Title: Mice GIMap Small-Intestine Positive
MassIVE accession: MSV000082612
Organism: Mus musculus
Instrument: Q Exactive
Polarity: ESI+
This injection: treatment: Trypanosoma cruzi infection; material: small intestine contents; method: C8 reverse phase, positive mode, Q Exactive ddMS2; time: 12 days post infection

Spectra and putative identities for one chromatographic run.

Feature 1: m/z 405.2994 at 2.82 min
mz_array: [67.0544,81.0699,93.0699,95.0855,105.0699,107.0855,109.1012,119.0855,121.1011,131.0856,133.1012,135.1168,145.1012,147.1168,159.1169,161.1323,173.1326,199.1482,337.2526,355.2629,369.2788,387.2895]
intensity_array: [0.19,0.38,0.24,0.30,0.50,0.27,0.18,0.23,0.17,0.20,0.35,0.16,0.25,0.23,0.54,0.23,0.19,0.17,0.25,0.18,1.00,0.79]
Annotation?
C25H40O4, [M+H]+: C12CCC(C(C)CCC(=O)OC)C1(C)CCC1C2CC(=O)C2CC(O)CCC21C or an isomer (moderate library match). Compound class: Steroids and steroid derivatives.
Assigned peaks: 81.0699: C6H9+; 93.0699: C7H9+; 95.0855: C7H11+; 105.0699: C8H9+; 107.0855: C8H11+; 109.1012: C8H13+; 119.0855: C9H11+; 121.1011: C9H13+; 131.0856: C10H11+; 133.1012: C10H13+; 135.1168: C10H15+; 145.1012: C11H13+; 147.1168: C11H15+; 159.1169: C12H15+; 161.1323: C12H17+; 173.1326: C13H17+; 199.1482: C15H19+; 337.2526: C24H33O+ (loss of CH8O3); 355.2629: C24H35O2+ (loss of CH6O2); 369.2788: C25H37O2+ (loss of 2 H2O); 387.2895: C25H39O3+ (loss of H2O)

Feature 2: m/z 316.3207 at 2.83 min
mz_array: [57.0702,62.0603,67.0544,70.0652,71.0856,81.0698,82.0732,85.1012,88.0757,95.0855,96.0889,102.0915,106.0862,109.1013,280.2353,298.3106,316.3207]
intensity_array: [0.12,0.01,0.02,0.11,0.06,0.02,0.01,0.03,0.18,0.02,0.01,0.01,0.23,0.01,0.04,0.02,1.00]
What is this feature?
The ion is C19H42NO2+. Estimated probability 1.00.
Assigned peaks: 57.0702: C4H9+; 67.0544: C5H7+; 71.0856: C5H11+; 81.0698: C6H9+; 85.1012: C6H13+; 95.0855: C7H11+; 109.1013: C8H13+; 298.3106: C19H40NO+ (loss of H2O); 316.3207: precursor

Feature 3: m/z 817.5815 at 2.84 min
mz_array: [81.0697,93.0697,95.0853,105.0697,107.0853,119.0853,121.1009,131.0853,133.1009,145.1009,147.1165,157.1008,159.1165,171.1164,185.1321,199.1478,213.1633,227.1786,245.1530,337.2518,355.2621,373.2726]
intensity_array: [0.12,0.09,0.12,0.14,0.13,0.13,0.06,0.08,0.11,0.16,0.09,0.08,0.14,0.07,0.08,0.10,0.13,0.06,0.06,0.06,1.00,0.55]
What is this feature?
The ion is C48H81O10+. Estimated probability 1.00.
Candidates for C24H40O5 [2M+H]+, with the chance of each: 30% cholic acid, CC(CCC(=O)O)C1CCC2C3C(O)CC4CC(O)CCC4(C)C3CC(O)C12C; 70% other
Assigned peaks: 81.0697: C6H9+; 93.0697: C7H9+; 95.0853: C7H11+; 105.0697: C8H9+; 107.0853: C8H11+; 119.0853: C9H11+; 121.1009: C9H13+; 131.0853: C10H11+; 133.1009: C10H13+; 145.1009: C11H13+; 147.1165: C11H15+; 157.1008: C12H13+; 159.1165: C12H15+; 171.1164: C13H15+; 185.1321: C14H17+; 199.1478: C15H19+; 213.1633: C16H21+; 227.1786: C17H23+; 245.1530: C16H21O2+; 337.2518: C24H33O+; 355.2621: C24H35O2+; 373.2726: C24H37O3+

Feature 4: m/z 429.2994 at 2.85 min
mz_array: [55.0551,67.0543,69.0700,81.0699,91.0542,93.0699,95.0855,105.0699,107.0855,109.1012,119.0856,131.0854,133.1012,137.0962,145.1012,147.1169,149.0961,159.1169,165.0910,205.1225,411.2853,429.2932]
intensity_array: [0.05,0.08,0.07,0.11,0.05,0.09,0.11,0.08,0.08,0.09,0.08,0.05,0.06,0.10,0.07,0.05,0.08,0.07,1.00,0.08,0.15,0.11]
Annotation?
The ion is C27H41O4+. Estimated probability 1.00.
Assigned peaks: 55.0551: C4H7+; 67.0543: C5H7+; 69.0700: C5H9+; 81.0699: C6H9+; 91.0542: C7H7+; 93.0699: C7H9+; 95.0855: C7H11+; 105.0699: C8H9+; 107.0855: C8H11+; 109.1012: C8H13+; 119.0856: C9H11+; 131.0854: C10H11+; 133.1012: C10H13+; 137.0962: C9H13O+; 145.1012: C11H13+; 147.1169: C11H15+; 149.0961: C10H13O+; 159.1169: C12H15+; 165.0910: C10H13O2+; 205.1225: C13H17O2+

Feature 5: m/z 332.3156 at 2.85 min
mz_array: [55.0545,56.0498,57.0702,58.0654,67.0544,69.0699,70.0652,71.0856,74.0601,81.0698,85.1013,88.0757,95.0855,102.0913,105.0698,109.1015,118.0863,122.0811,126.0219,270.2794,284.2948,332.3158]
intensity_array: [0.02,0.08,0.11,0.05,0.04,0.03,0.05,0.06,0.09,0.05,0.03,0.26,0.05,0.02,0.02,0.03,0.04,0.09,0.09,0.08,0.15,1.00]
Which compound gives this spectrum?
Best ion formula, uncertain: C19H42NO3+. Estimated probability 0.86.
Assigned peaks: 55.0545: C4H7+; 56.0498: C3H6N+; 57.0702: C4H9+; 58.0654: C3H8N+; 67.0544: C5H7+; 69.0699: C5H9+; 70.0652: C4H8N+; 71.0856: C5H11+; 74.0601: C3H8NO+; 81.0698: C6H9+; 85.1013: C6H13+; 88.0757: C4H10NO+; 95.0855: C7H11+; 102.0913: C5H12NO+; 105.0698: C8H9+; 109.1015: C8H13+; 118.0863: C5H12NO2+; 122.0811: C4H12NO3+; 270.2794: C17H36NO+ (loss of C2H6O2); 284.2948: C18H38NO+ (loss of CH4O2); 332.3158: precursor

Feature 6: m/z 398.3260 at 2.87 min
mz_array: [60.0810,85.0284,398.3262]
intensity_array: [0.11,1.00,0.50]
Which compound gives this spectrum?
The ion is C23H44NO4+. Class: Fatty Acyls. Estimated probability 1.00.
Assigned peaks: 60.0810: C3H10N+; 85.0284: C4H5O2+; 398.3262: precursor

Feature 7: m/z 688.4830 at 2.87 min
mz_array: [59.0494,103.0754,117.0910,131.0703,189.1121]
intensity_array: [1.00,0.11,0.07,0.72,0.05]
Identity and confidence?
C33H70NO13+; most likely C33H66O13 as [M+NH4]+. No structure assigned. Estimated probability 0.96.
Candidates for C33H66O13 [M+NH4]+, with the chance of each: 10% CC(O)COC(C)COC(C)COC(C)COC(C)COC(C)COC(C)COC(C)COC(C)COC(C)COC(C)C(=O)O (in silico); 8% CC(O)COC(C)COC(C)COC(C)COC(C)COC(C)COC(C)COC(C)COC(C)COC(C)COCCC(=O)O; 82% other
Assigned peaks: 59.0494: C3H7O+; 103.0754: C5H11O2+; 117.0910: C6H13O2+; 131.0703: C6H11O3+; 189.1121: C9H17O4+

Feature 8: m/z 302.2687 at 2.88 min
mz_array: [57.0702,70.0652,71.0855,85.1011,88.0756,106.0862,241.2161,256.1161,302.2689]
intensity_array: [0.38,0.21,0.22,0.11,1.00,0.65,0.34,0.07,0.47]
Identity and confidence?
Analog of Lauryl diethanolamide (CCCCCCCCCCCC(=O)N(CCO)CCO); mass difference +14.0157, +CH2. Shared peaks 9, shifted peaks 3. Likely C17H35NO3, observed as [M+H]+. Most simply one more CH2 (methylated form or homolog), position undetermined. The link is tentative.
Assigned peaks: 57.0702: C4H9+; 70.0652: C4H8N+; 71.0855: C5H11+; 85.1011: C6H13+; 88.0756: C4H10NO+; 106.0862: C4H12NO2+; 241.2161: C15H29O2+ (loss of C2H7NO); 302.2689: precursor

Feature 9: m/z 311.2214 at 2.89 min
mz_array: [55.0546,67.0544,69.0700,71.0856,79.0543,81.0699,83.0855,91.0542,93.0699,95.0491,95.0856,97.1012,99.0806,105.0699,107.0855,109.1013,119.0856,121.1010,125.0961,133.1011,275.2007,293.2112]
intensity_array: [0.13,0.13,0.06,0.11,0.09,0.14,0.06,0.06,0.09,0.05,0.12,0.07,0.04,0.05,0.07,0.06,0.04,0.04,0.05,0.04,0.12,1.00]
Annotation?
The ion is C18H31O4+. Estimated probability 1.00.
Assigned peaks: 55.0546: C4H7+; 67.0544: C5H7+; 69.0700: C5H9+; 71.0856: C5H11+; 79.0543: C6H7+; 81.0699: C6H9+; 83.0855: C6H11+; 91.0542: C7H7+; 93.0699: C7H9+; 95.0491: C6H7O+; 95.0856: C7H11+; 97.1012: C7H13+; 99.0806: C6H11O+; 105.0699: C8H9+; 107.0855: C8H11+; 109.1013: C8H13+; 119.0856: C9H11+; 121.1010: C9H13+; 125.0961: C8H13O+; 133.1011: C10H13+; 275.2007: C18H27O2+ (loss of 2 H2O); 293.2112: C18H29O3+ (loss of H2O)

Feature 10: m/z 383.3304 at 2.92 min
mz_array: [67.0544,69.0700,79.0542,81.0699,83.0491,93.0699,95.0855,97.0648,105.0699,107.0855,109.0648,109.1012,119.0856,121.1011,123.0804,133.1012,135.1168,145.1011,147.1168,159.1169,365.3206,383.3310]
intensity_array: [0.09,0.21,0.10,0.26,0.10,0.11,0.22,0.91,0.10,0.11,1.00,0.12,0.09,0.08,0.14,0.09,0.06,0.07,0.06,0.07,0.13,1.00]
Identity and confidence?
The ion is C27H43O+. Class: Steroids and steroid derivatives. Estimated probability 1.00.
Assigned peaks: 67.0544: C5H7+; 69.0700: C5H9+; 79.0542: C6H7+; 81.0699: C6H9+; 83.0491: C5H7O+; 93.0699: C7H9+; 95.0855: C7H11+; 97.0648: C6H9O+; 105.0699: C8H9+; 107.0855: C8H11+; 109.0648: C7H9O+; 109.1012: C8H13+; 119.0856: C9H11+; 121.1011: C9H13+; 123.0804: C8H11O+; 133.1012: C10H13+; 135.1168: C10H15+; 145.1011: C11H13+; 147.1168: C11H15+; 159.1169: C12H15+; 365.3206: C27H41+ (loss of H2O); 383.3310: precursor

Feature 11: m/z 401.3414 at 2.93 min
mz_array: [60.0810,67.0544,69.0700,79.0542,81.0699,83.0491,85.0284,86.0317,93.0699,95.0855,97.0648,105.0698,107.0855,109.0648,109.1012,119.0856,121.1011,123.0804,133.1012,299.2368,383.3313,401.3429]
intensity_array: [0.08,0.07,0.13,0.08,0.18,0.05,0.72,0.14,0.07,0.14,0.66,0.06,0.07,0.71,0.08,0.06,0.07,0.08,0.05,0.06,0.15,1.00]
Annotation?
The ion is C27H45O2+. Estimated probability 1.00.
Assigned peaks: 67.0544: C5H7+; 69.0700: C5H9+; 79.0542: C6H7+; 81.0699: C6H9+; 83.0491: C5H7O+; 85.0284: C4H5O2+; 93.0699: C7H9+; 95.0855: C7H11+; 97.0648: C6H9O+; 105.0698: C8H9+; 107.0855: C8H11+; 109.0648: C7H9O+; 109.1012: C8H13+; 119.0856: C9H11+; 121.1011: C9H13+; 123.0804: C8H11O+; 133.1012: C10H13+; 299.2368: C21H31O+; 383.3313: C27H43O+ (loss of H2O); 401.3429: precursor

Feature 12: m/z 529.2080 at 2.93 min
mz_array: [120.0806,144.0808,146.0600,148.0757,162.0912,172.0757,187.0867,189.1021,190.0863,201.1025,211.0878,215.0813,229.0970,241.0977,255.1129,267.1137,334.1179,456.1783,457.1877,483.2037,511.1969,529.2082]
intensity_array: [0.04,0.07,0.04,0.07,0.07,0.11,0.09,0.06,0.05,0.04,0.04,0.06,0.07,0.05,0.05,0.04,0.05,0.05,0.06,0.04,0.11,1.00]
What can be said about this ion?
C29H29N4O6+; most likely C29H28N4O6 as [M+H]+. No structure assigned. Estimated probability 0.85.
Assigned peaks: 120.0806: C8H10N+; 144.0808: C10H10N+; 146.0600: C9H8NO+; 148.0757: C9H10NO+; 162.0912: C10H12NO+; 172.0757: C11H10NO+; 187.0867: C11H11N2O+; 189.1021: C11H13N2O+; 190.0863: C11H12NO2+; 201.1025: C12H13N2O+; 215.0813: C12H11N2O2+; 229.0970: C13H13N2O2+; 241.0977: C14H13N2O2+; 255.1129: C15H15N2O2+; 267.1137: C16H15N2O2+; 334.1179: C19H16N3O3+; 456.1783: C26H24N4O4+•; 457.1877: C26H25N4O4+ (loss of C3H4O2); 483.2037: C28H27N4O4+ (loss of CH2O2); 511.1969: C29H27N4O5+ (loss of H2O); 529.2082: precursor

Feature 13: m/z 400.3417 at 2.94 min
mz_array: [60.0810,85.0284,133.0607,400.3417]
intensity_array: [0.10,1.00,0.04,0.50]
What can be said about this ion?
The ion is C23H46NO4+. Class: Fatty Acyls. Estimated probability 1.00.
Assigned peaks: 60.0810: C3H10N+; 85.0284: C4H5O2+; 400.3417: precursor

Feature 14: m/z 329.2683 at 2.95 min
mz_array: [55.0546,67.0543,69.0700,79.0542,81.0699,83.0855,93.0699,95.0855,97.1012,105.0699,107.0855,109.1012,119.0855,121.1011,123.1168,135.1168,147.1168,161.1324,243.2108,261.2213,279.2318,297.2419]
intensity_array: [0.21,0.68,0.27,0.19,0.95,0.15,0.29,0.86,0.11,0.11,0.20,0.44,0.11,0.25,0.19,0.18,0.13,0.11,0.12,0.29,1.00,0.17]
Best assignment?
C19H37O4+; most likely C19H36O4 as [M+H]+. No structure assigned. Estimated probability 0.87.
Assigned peaks: 55.0546: C4H7+; 67.0543: C5H7+; 69.0700: C5H9+; 79.0542: C6H7+; 81.0699: C6H9+; 83.0855: C6H11+; 93.0699: C7H9+; 95.0855: C7H11+; 97.1012: C7H13+; 105.0699: C8H9+; 107.0855: C8H11+; 109.1012: C8H13+; 119.0855: C9H11+; 121.1011: C9H13+; 123.1168: C9H15+; 135.1168: C10H15+; 147.1168: C11H15+; 161.1324: C12H17+; 243.2108: C18H27+ (loss of CH10O4); 261.2213: C18H29O+ (loss of CH8O3); 279.2318: C18H31O2+ (loss of CH6O2); 297.2419: C18H33O3+ (loss of CH4O)

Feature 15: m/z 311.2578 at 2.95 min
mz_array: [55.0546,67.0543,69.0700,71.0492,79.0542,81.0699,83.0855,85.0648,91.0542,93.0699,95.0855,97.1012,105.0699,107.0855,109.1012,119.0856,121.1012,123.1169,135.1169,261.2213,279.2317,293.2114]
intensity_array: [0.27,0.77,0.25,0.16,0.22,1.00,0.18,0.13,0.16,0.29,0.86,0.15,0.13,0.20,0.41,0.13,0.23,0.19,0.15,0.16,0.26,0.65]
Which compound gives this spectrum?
The ion is C19H35O3+. Estimated probability 1.00.
Assigned peaks: 55.0546: C4H7+; 67.0543: C5H7+; 69.0700: C5H9+; 71.0492: C4H7O+; 79.0542: C6H7+; 81.0699: C6H9+; 83.0855: C6H11+; 85.0648: C5H9O+; 91.0542: C7H7+; 93.0699: C7H9+; 95.0855: C7H11+; 97.1012: C7H13+; 105.0699: C8H9+; 107.0855: C8H11+; 109.1012: C8H13+; 119.0856: C9H11+; 121.1012: C9H13+; 123.1169: C9H15+; 135.1169: C10H15+; 261.2213: C18H29O+ (loss of CH6O2); 279.2317: C18H31O2+ (loss of CH4O)

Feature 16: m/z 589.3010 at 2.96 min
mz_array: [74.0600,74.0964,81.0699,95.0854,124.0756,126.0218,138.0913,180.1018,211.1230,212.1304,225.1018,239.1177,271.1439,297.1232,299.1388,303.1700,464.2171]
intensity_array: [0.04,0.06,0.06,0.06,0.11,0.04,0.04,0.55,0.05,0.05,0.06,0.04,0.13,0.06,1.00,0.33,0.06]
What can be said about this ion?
C33H41N4O6+; most likely C33H40N4O6 as [M+H]+. No structure assigned. Class: Tetrapyrroles and derivatives. Estimated probability 0.96.
Assigned peaks: 74.0600: C3H8NO+; 74.0964: C4H12N+; 81.0699: C6H9+; 95.0854: C7H11+; 124.0756: C7H10NO+; 138.0913: C8H12NO+; 180.1018: C10H14NO2+; 211.1230: C14H15N2+; 225.1018: C14H13N2O+; 239.1177: C15H15N2O+; 271.1439: C16H19N2O2+; 297.1232: C17H17N2O3+; 299.1388: C17H19N2O3+; 303.1700: C17H23N2O3+; 464.2171: C26H30N3O5+

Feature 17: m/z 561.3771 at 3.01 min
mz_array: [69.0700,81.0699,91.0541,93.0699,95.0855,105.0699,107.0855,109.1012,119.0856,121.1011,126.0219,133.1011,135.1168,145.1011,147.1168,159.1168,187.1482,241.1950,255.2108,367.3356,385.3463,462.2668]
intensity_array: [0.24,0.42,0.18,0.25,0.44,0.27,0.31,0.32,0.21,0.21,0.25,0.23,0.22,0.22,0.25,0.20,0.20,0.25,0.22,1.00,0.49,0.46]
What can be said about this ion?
The ion is C33H53O7+. Estimated probability 0.90.
Candidates for C33H52O7 [M+H]+, with the chance of each: 39% Vitamin D3 glucosiduronate, C=C1CCC(OC2OC(C(=O)O)C(O)C(O)C2O)CC1=CC=C1CCCC2(C)C1CCC2C(C)CCCC(C)C; 61% other
Assigned peaks: 69.0700: C5H9+; 81.0699: C6H9+; 91.0541: C7H7+; 93.0699: C7H9+; 95.0855: C7H11+; 105.0699: C8H9+; 107.0855: C8H11+; 109.1012: C8H13+; 119.0856: C9H11+; 121.1011: C9H13+; 133.1011: C10H13+; 135.1168: C10H15+; 145.1011: C11H13+; 147.1168: C11H15+; 159.1168: C12H15+; 187.1482: C14H19+; 241.1950: C18H25+; 255.2108: C19H27+; 367.3356: C27H43+; 385.3463: C27H45O+

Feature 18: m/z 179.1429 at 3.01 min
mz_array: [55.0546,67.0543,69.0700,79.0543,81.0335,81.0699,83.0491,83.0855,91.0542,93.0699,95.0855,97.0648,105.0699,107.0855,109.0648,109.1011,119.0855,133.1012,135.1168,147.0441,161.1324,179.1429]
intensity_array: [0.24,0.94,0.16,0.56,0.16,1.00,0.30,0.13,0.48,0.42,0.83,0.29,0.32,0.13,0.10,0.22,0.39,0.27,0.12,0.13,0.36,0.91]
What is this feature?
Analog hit: FA 18:2 | [M+H-H2O]+ | delta -84.0939 | -C6H12. 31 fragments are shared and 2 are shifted. That gives C12H19O+.
Assigned peaks: 55.0546: C4H7+; 67.0543: C5H7+; 69.0700: C5H9+; 79.0543: C6H7+; 81.0699: C6H9+ (loss of C6H10O); 83.0491: C5H7O+ (loss of C7H12); 83.0855: C6H11+ (loss of C6H8O); 91.0542: C7H7+ (loss of C5H12O); 93.0699: C7H9+ (loss of C5H10O); 95.0855: C7H11+ (loss of C5H8O); 97.0648: C6H9O+ (loss of C6H10); 105.0699: C8H9+ (loss of C4H10O); 107.0855: C8H11+ (loss of C4H8O); 109.0648: C7H9O+ (loss of C5H10); 109.1011: C8H13+ (loss of C4H6O); 119.0855: C9H11+ (loss of C3H8O); 133.1012: C10H13+ (loss of C2H6O); 135.1168: C10H15+ (loss of C2H4O); 161.1324: C12H17+ (loss of H2O); 179.1429: precursor

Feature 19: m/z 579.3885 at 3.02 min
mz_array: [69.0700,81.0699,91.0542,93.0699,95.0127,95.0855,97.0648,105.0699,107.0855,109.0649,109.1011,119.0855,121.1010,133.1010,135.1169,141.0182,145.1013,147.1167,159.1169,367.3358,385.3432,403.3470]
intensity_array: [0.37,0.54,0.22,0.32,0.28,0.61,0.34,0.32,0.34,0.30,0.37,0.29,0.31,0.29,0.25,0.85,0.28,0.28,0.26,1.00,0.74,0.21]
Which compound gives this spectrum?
The ion is C33H55O8+. Estimated probability 0.99.
Assigned peaks: 69.0700: C5H9+; 81.0699: C6H9+; 91.0542: C7H7+; 93.0699: C7H9+; 95.0127: C5H3O2+; 95.0855: C7H11+; 97.0648: C6H9O+; 105.0699: C8H9+; 107.0855: C8H11+; 109.0649: C7H9O+; 109.1011: C8H13+; 119.0855: C9H11+; 121.1010: C9H13+; 133.1010: C10H13+; 135.1169: C10H15+; 141.0182: C6H5O4+; 145.1013: C11H13+; 147.1167: C11H15+; 159.1169: C12H15+; 367.3358: C27H43+

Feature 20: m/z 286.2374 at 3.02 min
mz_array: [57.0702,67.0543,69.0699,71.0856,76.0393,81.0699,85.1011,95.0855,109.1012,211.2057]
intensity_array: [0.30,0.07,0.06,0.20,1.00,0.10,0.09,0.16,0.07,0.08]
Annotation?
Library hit: Gly-C14:0; C16H31NO3; [M+H]+; C(CCCCCCCCC)CCCC(=O)NCC(=O)O. Branching and double-bond position are not determined by this spectrum. Belongs to Organic acids and derivatives / Carboxylic acids and derivatives.
Assigned peaks: 57.0702: C4H9+; 67.0543: C5H7+; 69.0699: C5H9+; 71.0856: C5H11+; 76.0393: C2H6NO2+; 81.0699: C6H9+; 85.1011: C6H13+; 95.0855: C7H11+; 109.1012: C8H13+

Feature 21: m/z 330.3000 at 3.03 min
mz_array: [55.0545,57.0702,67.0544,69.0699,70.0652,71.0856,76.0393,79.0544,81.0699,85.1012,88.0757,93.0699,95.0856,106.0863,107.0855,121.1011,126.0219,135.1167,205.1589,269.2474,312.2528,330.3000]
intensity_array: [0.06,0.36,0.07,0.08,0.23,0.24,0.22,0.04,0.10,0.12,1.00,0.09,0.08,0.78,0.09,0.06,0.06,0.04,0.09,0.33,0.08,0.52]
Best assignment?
Level 3: related to the [M+H]+ ion of Lauryl diethanolamide, CCCCCCCCCCCC(=O)N(CCO)CCO, with +C3H6 (+42.0470 Da). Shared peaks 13, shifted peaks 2. Formula C19H39NO3, [M+H]+. Treat the relationship as a lead only.
Assigned peaks: 55.0545: C4H7+; 57.0702: C4H9+; 67.0544: C5H7+; 69.0699: C5H9+; 70.0652: C4H8N+; 71.0856: C5H11+; 81.0699: C6H9+; 85.1012: C6H13+; 88.0757: C4H10NO+; 95.0856: C7H11+; 106.0863: C4H12NO2+; 107.0855: C8H11+; 269.2474: C17H33O2+ (loss of C2H7NO); 330.3000: precursor

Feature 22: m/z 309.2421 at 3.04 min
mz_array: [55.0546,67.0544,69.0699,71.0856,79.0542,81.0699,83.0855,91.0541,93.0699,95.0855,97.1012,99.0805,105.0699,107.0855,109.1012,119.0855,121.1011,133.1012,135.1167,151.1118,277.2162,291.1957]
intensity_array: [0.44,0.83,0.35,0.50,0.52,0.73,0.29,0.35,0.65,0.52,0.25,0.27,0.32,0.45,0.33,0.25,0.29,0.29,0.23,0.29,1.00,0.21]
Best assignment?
The ion is C19H33O3+. Class: Fatty Acyls. Estimated probability 1.00.
Assigned peaks: 55.0546: C4H7+; 67.0544: C5H7+; 69.0699: C5H9+; 71.0856: C5H11+; 79.0542: C6H7+; 81.0699: C6H9+; 83.0855: C6H11+; 91.0541: C7H7+; 93.0699: C7H9+; 95.0855: C7H11+; 97.1012: C7H13+; 99.0805: C6H11O+; 105.0699: C8H9+; 107.0855: C8H11+; 109.1012: C8H13+; 119.0855: C9H11+; 121.1011: C9H13+; 133.1012: C10H13+; 135.1167: C10H15+; 151.1118: C10H15O+; 277.2162: C18H29O2+ (loss of CH4O)

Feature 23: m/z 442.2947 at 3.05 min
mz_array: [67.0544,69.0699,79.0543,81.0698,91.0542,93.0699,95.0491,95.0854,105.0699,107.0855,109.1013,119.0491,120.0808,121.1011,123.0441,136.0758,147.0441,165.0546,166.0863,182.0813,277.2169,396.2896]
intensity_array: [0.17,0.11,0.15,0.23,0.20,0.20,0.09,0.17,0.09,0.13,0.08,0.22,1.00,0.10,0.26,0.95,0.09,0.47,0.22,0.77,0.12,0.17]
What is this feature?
Tentative: FA 18:3 amide of tyrosine (C27H39NO4, [M+H]+). (N-acyl amide).
Assigned peaks: 79.0543: C6H7+; 81.0698: C6H9+; 91.0542: C7H7+; 93.0699: C7H9+; 95.0491: C6H7O+; 95.0854: C7H11+; 105.0699: C8H9+; 107.0855: C8H11+; 109.1013: C8H13+; 119.0491: C8H7O+; 120.0808: C8H10N+; 121.1011: C9H13+; 123.0441: C7H7O2+; 136.0758: C8H10NO+; 147.0441: C9H7O2+; 165.0546: C9H9O3+; 166.0863: C9H12NO2+; 182.0813: C9H12NO3+; 277.2169: C18H29O2+; 396.2896: C26H38NO2+ (loss of CH2O2)

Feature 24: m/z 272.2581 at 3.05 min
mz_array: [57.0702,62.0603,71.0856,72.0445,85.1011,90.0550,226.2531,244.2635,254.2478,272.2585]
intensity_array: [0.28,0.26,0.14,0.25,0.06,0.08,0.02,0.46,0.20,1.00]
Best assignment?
Fragments are those of a N-acylethanolamine. Mass fits NAE 14:0, C16H33NO2, as [M+H]+. The spectrum gives chain length, not branching or attachment site.
Assigned peaks: 57.0702: C4H9+; 62.0603: C2H8NO+; 71.0856: C5H11+; 72.0445: C3H6NO+; 85.1011: C6H13+; 90.0550: C3H8NO2+; 226.2531: C15H32N+ (loss of CH2O2); 244.2635: C15H34NO+ (loss of CO); 254.2478: C16H32NO+ (loss of H2O); 272.2585: precursor

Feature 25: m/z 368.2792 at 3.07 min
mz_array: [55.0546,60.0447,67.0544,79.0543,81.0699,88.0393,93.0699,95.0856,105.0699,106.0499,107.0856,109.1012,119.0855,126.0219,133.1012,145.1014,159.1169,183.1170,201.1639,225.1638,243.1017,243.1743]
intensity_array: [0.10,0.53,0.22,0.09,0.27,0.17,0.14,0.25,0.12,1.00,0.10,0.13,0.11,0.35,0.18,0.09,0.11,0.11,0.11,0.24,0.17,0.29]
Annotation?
The ion is C21H38NO4+. Class: Carboxylic acids and derivatives. Estimated probability 1.00.
Assigned peaks: 55.0546: C4H7+; 60.0447: C2H6NO+; 67.0544: C5H7+; 79.0543: C6H7+; 81.0699: C6H9+; 88.0393: C3H6NO2+; 93.0699: C7H9+; 95.0856: C7H11+; 105.0699: C8H9+; 106.0499: C3H8NO3+; 107.0856: C8H11+; 109.1012: C8H13+; 119.0855: C9H11+; 133.1012: C10H13+; 145.1014: C11H13+; 159.1169: C12H15+; 183.1170: C14H15+; 201.1639: C15H21+
